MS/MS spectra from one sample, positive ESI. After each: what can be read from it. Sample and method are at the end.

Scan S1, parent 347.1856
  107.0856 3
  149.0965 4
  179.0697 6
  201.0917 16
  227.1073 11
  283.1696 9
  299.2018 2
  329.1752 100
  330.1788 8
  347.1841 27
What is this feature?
Ion C20H27O5+, likely [M+H]+ of C20H26O5; structure open. Retention time: 4.8 min.
Peaks: 347.1841 C20H27O5+ precursor; 329.1752 C20H25O4+ loss of H2O; 283.1696 C19H23O2+ loss of CH2O2 + H2O; 227.1073 C15H15O2+ loss of C5H12O3; 201.0917 C13H13O2+ loss of C7H14O3; 179.0697 C10H11O3+ loss of C10H16O2

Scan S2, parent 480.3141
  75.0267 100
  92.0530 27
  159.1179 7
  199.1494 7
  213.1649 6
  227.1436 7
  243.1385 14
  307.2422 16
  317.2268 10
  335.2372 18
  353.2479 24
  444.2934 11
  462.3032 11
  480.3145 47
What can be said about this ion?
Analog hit: a known compound | CSCCNC1CCC2(C)C(C1)CC(O)C1C2CC(O)C2(C)C(C(C)CCC(=O)O)CCC12 | [M+H]+ | delta -2.0157 | -H2. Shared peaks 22, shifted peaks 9. Likely C27H45NO4S, observed as [M+H]+. Most simply two fewer hydrogens (one more ring or double bond), position undetermined. The formula is firmer than the structure. Retention time: 4.8 min.
Peaks: 480.3145 C27H46NO4S+ precursor; 462.3032 C27H44NO3S+ loss of H2O; 444.2934 C27H42NO2S+ loss of 2 H2O; 353.2479 C24H33O2+ loss of C3H13NO2S; 335.2372 C24H31O+ loss of C3H15NO3S; 317.2268 C24H29+ loss of C3H17NO4S; 243.1385 C16H19O2+; 227.1436 C16H19O+; 213.1649 C16H21+; 199.1494 C15H19+; 159.1179 C12H15+; 92.0530 C3H10NS+; 75.0267 C3H7S+

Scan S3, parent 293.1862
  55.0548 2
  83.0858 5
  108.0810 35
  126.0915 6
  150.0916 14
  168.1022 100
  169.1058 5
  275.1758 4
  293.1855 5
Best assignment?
Ion formula C16H25N2O3+; adduct and structure open. Retention time: 4.9 min.
Peaks: 293.1855 C16H25N2O3+ precursor; 275.1758 C16H23N2O2+ loss of H2O; 168.1022 C9H14NO2+ loss of C7H11NO; 150.0916 C9H12NO+ loss of C7H13NO2; 126.0915 C7H12NO+ loss of C9H13NO2; 108.0810 C7H10N+ loss of C9H15NO3; 83.0858 C6H11+

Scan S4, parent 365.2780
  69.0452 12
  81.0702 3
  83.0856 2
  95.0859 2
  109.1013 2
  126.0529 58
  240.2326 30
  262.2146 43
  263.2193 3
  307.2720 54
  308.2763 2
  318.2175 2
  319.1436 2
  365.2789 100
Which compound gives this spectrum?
[M+Na]+ of C19H38N2O3: Lauramidopropyl betaine, CCCCCCCCCCCC(=O)NCCC[N+](C)(C)CC(=O)[O-], or an isomer much like it. Retention time: 4.9 min.
Peaks: 365.2789 C19H38N2NaO3+ precursor; 307.2720 C17H36N2NaO+ loss of C2H2O2; 262.2146 C15H29NNaO+ loss of C4H9NO2; 240.2326 C15H30NO+ loss of C4H8NNaO2; 126.0529 C4H9NNaO2+; 81.0702 C6H9+; 69.0452 C3H5N2+
Structure candidates for C19H38N2O3 [M+Na]+, most likely first: Lauramidopropyl betaine, CCCCCCCCCCCC(=O)NCCC[N+](C)(C)CC(=O)[O-] 93%; not listed 7%

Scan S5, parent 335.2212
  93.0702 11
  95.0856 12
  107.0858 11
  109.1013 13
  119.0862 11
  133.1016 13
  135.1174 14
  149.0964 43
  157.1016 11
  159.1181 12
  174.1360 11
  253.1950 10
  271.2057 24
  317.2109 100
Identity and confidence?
Ion formula C20H31O4+; adduct and structure open. Retention time: 4.9 min.
Peaks: 317.2109 C20H29O3+ loss of H2O; 271.2057 C19H27O+ loss of CH2O2 + H2O; 253.1950 C19H25+ loss of CH6O4; 157.1016 C12H13+ loss of C8H18O4; 149.0964 C10H13O+ loss of C10H18O3; 135.1174 C10H15+; 133.1016 C10H13+; 119.0862 C9H11+; 109.1013 C8H13+; 107.0858 C8H11+; 95.0856 C7H11+; 93.0702 C7H9+

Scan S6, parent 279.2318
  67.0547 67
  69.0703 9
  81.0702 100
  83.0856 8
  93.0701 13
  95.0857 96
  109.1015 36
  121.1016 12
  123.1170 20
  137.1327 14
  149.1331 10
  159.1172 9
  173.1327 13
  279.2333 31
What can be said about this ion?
Ion formula C18H31O2+; adduct and structure open. Retention time: 5.0 min.
Peaks: 279.2333 C18H31O2+ precursor; 149.1331 C11H17+ loss of C7H14O2; 137.1327 C10H17+ loss of C8H14O2; 123.1170 C9H15+ loss of C9H16O2; 121.1016 C9H13+ loss of C9H18O2; 109.1015 C8H13+ loss of C10H18O2; 95.0857 C7H11+ loss of C11H20O2; 93.0701 C7H9+ loss of C11H22O2; 83.0856 C6H11+ loss of C12H20O2; 81.0702 C6H9+ loss of C12H22O2; 69.0703 C5H9+; 67.0547 C5H7+

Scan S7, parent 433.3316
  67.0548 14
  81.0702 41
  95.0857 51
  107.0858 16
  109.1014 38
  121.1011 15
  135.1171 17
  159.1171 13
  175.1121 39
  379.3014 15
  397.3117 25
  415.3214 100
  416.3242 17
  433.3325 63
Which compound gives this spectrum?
Ion formula C27H45O4+; adduct and structure open. Retention time: 5.0 min.
Peaks: 433.3325 C27H45O4+ precursor; 415.3214 C27H43O3+ loss of H2O; 397.3117 C27H41O2+ loss of 2 H2O; 379.3014 C27H39O+ loss of 3 H2O; 175.1121 C12H15O+; 159.1171 C12H15+; 135.1171 C10H15+; 121.1011 C9H13+; 109.1014 C8H13+; 107.0858 C8H11+; 95.0857 C7H11+; 81.0702 C6H9+; 67.0548 C5H7+

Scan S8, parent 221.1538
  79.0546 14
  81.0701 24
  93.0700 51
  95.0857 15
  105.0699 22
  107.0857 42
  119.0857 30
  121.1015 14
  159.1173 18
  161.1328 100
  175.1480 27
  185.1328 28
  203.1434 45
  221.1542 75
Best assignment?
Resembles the [M+H-H2O]+ spectrum of Walleminone (C=C1CC(O)C(O)C(C)C(=O)CC2C1CC2(C)C, m/z 235.1693); the precursor differs by -CH2. (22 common, 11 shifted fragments) That gives C14H21O2+. The scaffold is a hypothesis. Retention time: 5.0 min.
Peaks: 221.1542 C14H21O2+ precursor; 203.1434 C14H19O+ loss of H2O; 185.1328 C14H17+ loss of 2 H2O; 175.1480 C13H19+ loss of CH2O2; 161.1328 C12H17+ loss of C2H4O2; 159.1173 C12H15+ loss of C2H6O2; 121.1015 C9H13+ loss of C5H8O2; 119.0857 C9H11+ loss of C5H10O2; 107.0857 C8H11+ loss of C6H10O2; 105.0699 C8H9+ loss of C6H12O2; 95.0857 C7H11+ loss of C7H10O2; 93.0700 C7H9+ loss of C7H12O2; 81.0701 C6H9+ loss of C8H12O2; 79.0546 C6H7+ loss of C8H14O2

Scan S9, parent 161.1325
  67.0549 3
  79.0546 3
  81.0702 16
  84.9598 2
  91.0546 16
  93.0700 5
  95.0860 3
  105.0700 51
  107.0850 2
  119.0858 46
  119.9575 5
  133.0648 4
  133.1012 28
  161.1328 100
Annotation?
Ion formula C12H17+; adduct and structure open. Retention time: 5.0 min.
Peaks: 161.1328 C12H17+ precursor; 133.1012 C10H13+ loss of C2H4; 119.0858 C9H11+ loss of C3H6; 107.0850 C8H11+ loss of C4H6; 105.0700 C8H9+ loss of C4H8; 95.0860 C7H11+ loss of C5H6; 93.0700 C7H9+ loss of C5H8; 91.0546 C7H7+ loss of C5H10; 81.0702 C6H9+ loss of C6H8; 79.0546 C6H7+ loss of C6H10; 67.0549 C5H7+ loss of C7H10

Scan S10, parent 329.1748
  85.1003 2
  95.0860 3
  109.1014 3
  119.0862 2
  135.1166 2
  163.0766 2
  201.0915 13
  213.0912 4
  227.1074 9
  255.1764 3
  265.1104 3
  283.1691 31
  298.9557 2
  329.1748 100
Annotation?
Ion C20H25O4+, likely [M+H]+ of C20H24O4; structure open. Retention time: 5.0 min.
Peaks: 329.1748 C20H25O4+ precursor; 283.1691 C19H23O2+ loss of CH2O2; 227.1074 C15H15O2+ loss of C5H10O2; 213.0912 C14H13O2+ loss of C6H12O2; 201.0915 C13H13O2+ loss of C7H12O2; 135.1166 C10H15+ loss of C10H10O4; 119.0862 C9H11+; 109.1014 C8H13+; 95.0860 C7H11+
Structure candidates for C20H24O4 [M+H]+, most likely first: CC1OC(=O)c2cc3c(cc21)CCC1C(C)(C(=O)O)CCCC31C 19%; Cc1c2c(cc3c1CCC1C(C)(C(=O)O)CCCC31C)OC(=O)C2 (in silico) 5%; CC1(C(=O)O)CCCC2(C)C3=C(CCC12)C(=O)c1occc1CC3 4%; not listed 72%

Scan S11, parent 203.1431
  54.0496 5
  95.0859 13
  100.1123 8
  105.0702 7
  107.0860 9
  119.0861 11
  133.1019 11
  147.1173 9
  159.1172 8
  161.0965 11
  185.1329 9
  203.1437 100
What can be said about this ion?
Ion formula C14H19O+; adduct and structure open. Retention time: 5.0 min.
Peaks: 203.1437 C14H19O+ precursor; 185.1329 C14H17+ loss of H2O; 161.0965 C11H13O+ loss of C3H6; 159.1172 C12H15+ loss of C2H4O; 147.1173 C11H15+ loss of C3H4O; 133.1019 C10H13+ loss of C4H6O; 119.0861 C9H11+ loss of C5H8O; 107.0860 C8H11+ loss of C6H8O; 105.0702 C8H9+ loss of C6H10O; 95.0859 C7H11+ loss of C7H8O

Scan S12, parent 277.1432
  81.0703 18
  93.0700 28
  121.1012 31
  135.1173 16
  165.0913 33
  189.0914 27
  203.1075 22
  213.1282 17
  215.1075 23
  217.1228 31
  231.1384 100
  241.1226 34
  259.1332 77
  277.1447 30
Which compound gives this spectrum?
Ion formula C16H21O4+; adduct and structure open. Retention time: 5.1 min.
Peaks: 277.1447 C16H21O4+ precursor; 259.1332 C16H19O3+ loss of H2O; 241.1226 C16H17O2+ loss of 2 H2O; 231.1384 C15H19O2+ loss of CH2O2; 217.1228 C14H17O2+ loss of C2H4O2; 215.1075 C14H15O2+ loss of C2H6O2; 213.1282 C15H17O+ loss of CH2O2 + H2O; 203.1075 C13H15O2+ loss of C3H6O2; 189.0914 C12H13O2+ loss of C4H8O2; 165.0913 C10H13O2+ loss of C6H8O2; 135.1173 C10H15+ loss of C6H6O4; 121.1012 C9H13+ loss of C7H8O4; 93.0700 C7H9+ loss of C9H12O4; 81.0703 C6H9+ loss of C10H12O4
Structure candidates, most likely first: CC1=C(C)C(=O)C(CCC2(C)CCC(=O)O2)=C(C)C1=O as [M+H]+ 17%; Tocopheronic acid, CC1=C(C)C(=O)C(CCC(C)(O)CCC(=O)O)=C(C)C1=O as [M+H-H2O]+ 11%; CC(=CCC1=C(C)C(=O)C(C)=C(C)C1=O)CCC(=O)O as [M+H]+ 9%; not listed 63%

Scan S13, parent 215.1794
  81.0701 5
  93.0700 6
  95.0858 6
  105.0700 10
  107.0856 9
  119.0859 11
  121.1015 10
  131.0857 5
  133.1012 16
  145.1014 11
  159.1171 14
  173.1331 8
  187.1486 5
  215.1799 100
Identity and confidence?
Ion formula C16H23+; adduct and structure open. May be an in-source fragment. Retention time: 5.1 min.
Peaks: 215.1799 C16H23+ precursor; 187.1486 C14H19+ loss of C2H4; 173.1331 C13H17+ loss of C3H6; 159.1171 C12H15+ loss of C4H8; 145.1014 C11H13+ loss of C5H10; 133.1012 C10H13+ loss of C6H10; 131.0857 C10H11+ loss of C6H12; 121.1015 C9H13+ loss of C7H10; 119.0859 C9H11+ loss of C7H12; 107.0856 C8H11+ loss of C8H12; 105.0700 C8H9+ loss of C8H14; 95.0858 C7H11+ loss of C9H12; 93.0700 C7H9+ loss of C9H14; 81.0701 C6H9+ loss of C10H14

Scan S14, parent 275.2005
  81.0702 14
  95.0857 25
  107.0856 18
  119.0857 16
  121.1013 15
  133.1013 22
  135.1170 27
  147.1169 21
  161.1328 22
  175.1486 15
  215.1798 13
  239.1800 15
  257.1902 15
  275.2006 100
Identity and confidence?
Ion formula C18H27O2+; adduct and structure open. Retention time: 5.1 min.
Peaks: 275.2006 C18H27O2+ precursor; 257.1902 C18H25O+ loss of H2O; 239.1800 C18H23+ loss of 2 H2O; 215.1798 C16H23+ loss of C2H4O2; 175.1486 C13H19+ loss of C5H8O2; 161.1328 C12H17+ loss of C6H10O2; 147.1169 C11H15+ loss of C7H12O2; 135.1170 C10H15+ loss of C8H12O2; 133.1013 C10H13+ loss of C8H14O2; 121.1013 C9H13+ loss of C9H14O2; 119.0857 C9H11+ loss of C9H16O2; 107.0856 C8H11+ loss of C10H16O2; 95.0857 C7H11+ loss of C11H16O2; 81.0702 C6H9+ loss of C12H18O2

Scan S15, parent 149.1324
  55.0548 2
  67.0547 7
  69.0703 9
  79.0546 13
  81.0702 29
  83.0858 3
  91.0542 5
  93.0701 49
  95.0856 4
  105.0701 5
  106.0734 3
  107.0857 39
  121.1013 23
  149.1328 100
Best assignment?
Ion formula C11H17+; adduct and structure open. May be an in-source fragment. Retention time: 5.1 min.
Peaks: 149.1328 C11H17+ precursor; 121.1013 C9H13+ loss of C2H4; 107.0857 C8H11+ loss of C3H6; 105.0701 C8H9+ loss of C3H8; 95.0856 C7H11+ loss of C4H6; 93.0701 C7H9+ loss of C4H8; 91.0542 C7H7+ loss of C4H10; 83.0858 C6H11+ loss of C5H6; 81.0702 C6H9+ loss of C5H8; 79.0546 C6H7+ loss of C5H10; 69.0703 C5H9+ loss of C6H8; 67.0547 C5H7+ loss of C6H10; 55.0548 C4H7+ loss of C7H10

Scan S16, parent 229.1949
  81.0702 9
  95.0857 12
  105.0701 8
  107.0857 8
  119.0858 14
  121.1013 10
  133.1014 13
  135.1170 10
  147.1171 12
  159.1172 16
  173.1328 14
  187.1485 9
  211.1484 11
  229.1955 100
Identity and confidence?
Ion formula C17H25+; adduct and structure open. Retention time: 5.1 min.
Peaks: 229.1955 C17H25+ precursor; 187.1485 C14H19+ loss of C3H6; 173.1328 C13H17+ loss of C4H8; 159.1172 C12H15+ loss of C5H10; 147.1171 C11H15+ loss of C6H10; 135.1170 C10H15+ loss of C7H10; 133.1014 C10H13+ loss of C7H12; 121.1013 C9H13+ loss of C8H12; 119.0858 C9H11+ loss of C8H14; 107.0857 C8H11+ loss of C9H14; 105.0701 C8H9+ loss of C9H16; 95.0857 C7H11+ loss of C10H14; 81.0702 C6H9+ loss of C11H16

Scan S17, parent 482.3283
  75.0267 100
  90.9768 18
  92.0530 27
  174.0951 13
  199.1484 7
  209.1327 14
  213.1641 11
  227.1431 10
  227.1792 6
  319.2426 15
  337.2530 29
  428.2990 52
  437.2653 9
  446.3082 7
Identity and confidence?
Ion C27H48NO4S+, likely [M+H]+ of C27H47NO4S; structure open. Retention time: 5.1 min.
Peaks: 446.3082 C27H44NO2S+ loss of 2 H2O; 428.2990 C27H42NOS+ loss of 3 H2O; 337.2530 C24H33O+ loss of C3H15NO3S; 319.2426 C24H31+ loss of C3H17NO4S; 227.1792 C17H23+; 227.1431 C16H19O+; 213.1641 C16H21+; 209.1327 C16H17+; 199.1484 C15H19+; 174.0951 C8H16NOS+; 92.0530 C3H10NS+; 75.0267 C3H7S+
Structure candidates for C27H47NO4S [M+H]+, most likely first: CSCCNC(=O)CCC(C)C1CCC2C3C(O)CC4CC(O)CCC4(C)C3CC(O)C12C 45%; CSCCNC(=O)CCC(C)C1CCC2C3C(O)C(O)C4CC(O)CCC4(C)C3CCC12C 14%; CSCCNC(=O)CCC(C)C1C(O)CC2C3C(O)CC4CC(O)CCC4(C)C3CCC21C (in silico) 3%; not listed 38%

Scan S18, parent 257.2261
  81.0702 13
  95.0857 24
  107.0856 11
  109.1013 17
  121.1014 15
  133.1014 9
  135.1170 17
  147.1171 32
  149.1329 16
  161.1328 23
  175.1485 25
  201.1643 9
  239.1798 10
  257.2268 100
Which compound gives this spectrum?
Ion formula C19H29+; adduct and structure open. Class: Steroids and steroid derivatives. Retention time: 5.1 min.
Peaks: 257.2268 C19H29+ precursor; 201.1643 C15H21+ loss of C4H8; 175.1485 C13H19+ loss of C6H10; 161.1328 C12H17+ loss of C7H12; 149.1329 C11H17+ loss of C8H12; 147.1171 C11H15+ loss of C8H14; 135.1170 C10H15+ loss of C9H14; 133.1014 C10H13+ loss of C9H16; 121.1014 C9H13+ loss of C10H16; 109.1013 C8H13+ loss of C11H16; 107.0856 C8H11+ loss of C11H18; 95.0857 C7H11+ loss of C12H18; 81.0702 C6H9+ loss of C13H20
Structure candidates, most likely first: Androstane-3,17-diol, CC12CCC3C(CCC4CC(O)CCC43C)C1CCC2O as [M+H-2H2O]+ 8%; CC12CCCC1C1CC=C3CC(O)CCC3(C)C1CC2 as [M+H-H2O]+ 8%; CC12CCCC=C1CCC1C2CCC2(C)C(O)CCC12 as [M+H-H2O]+ 8%; not listed 76%

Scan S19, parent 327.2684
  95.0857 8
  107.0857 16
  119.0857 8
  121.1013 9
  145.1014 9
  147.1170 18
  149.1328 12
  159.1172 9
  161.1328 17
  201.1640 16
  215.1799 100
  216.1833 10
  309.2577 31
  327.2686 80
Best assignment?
Ion formula C23H35O+; adduct and structure open. Retention time: 5.1 min.
Peaks: 327.2686 C23H35O+ precursor; 309.2577 C23H33+ loss of H2O; 215.1799 C16H23+ loss of C7H12O; 201.1640 C15H21+ loss of C8H14O; 161.1328 C12H17+ loss of C11H18O; 159.1172 C12H15+ loss of C11H20O; 149.1328 C11H17+ loss of C12H18O; 147.1170 C11H15+ loss of C12H20O; 145.1014 C11H13+ loss of C12H22O; 121.1013 C9H13+; 119.0857 C9H11+; 107.0857 C8H11+; 95.0857 C7H11+
Structure candidates for C23H34O [M+H]+, most likely first: C=C1C=CCC23CCC4C(CCC5CC(O)CCC54C)C2CCC13 7%; C#CC(C)C1CCC2C3CC=C4CC(O)CCC4(C)C3CCC12C 6%; CC1CC(O)CC2CCC3=C4CCC5CCCCC5C4=CCC3C12 3%; not listed 84%

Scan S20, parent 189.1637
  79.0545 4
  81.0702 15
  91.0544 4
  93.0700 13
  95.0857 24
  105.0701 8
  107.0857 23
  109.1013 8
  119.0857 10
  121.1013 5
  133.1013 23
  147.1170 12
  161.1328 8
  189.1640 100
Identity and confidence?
Ion formula C14H21+; adduct and structure open. Retention time: 5.1 min.
Peaks: 189.1640 C14H21+ precursor; 161.1328 C12H17+ loss of C2H4; 147.1170 C11H15+ loss of C3H6; 133.1013 C10H13+ loss of C4H8; 121.1013 C9H13+ loss of C5H8; 119.0857 C9H11+ loss of C5H10; 109.1013 C8H13+ loss of C6H8; 107.0857 C8H11+ loss of C6H10; 105.0701 C8H9+ loss of C6H12; 95.0857 C7H11+ loss of C7H10; 93.0700 C7H9+ loss of C7H12; 91.0544 C7H7+ loss of C7H14; 81.0702 C6H9+ loss of C8H12; 79.0545 C6H7+ loss of C8H14

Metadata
Organism: Rattus norvegicus
Acquired on: Q Exactive
Preparation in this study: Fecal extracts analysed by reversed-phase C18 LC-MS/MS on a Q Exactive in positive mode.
Setting: chronic disruption of rhythms
Material: feces
Treatment: control diet
Data set: ONR Primary - Rat - fecal
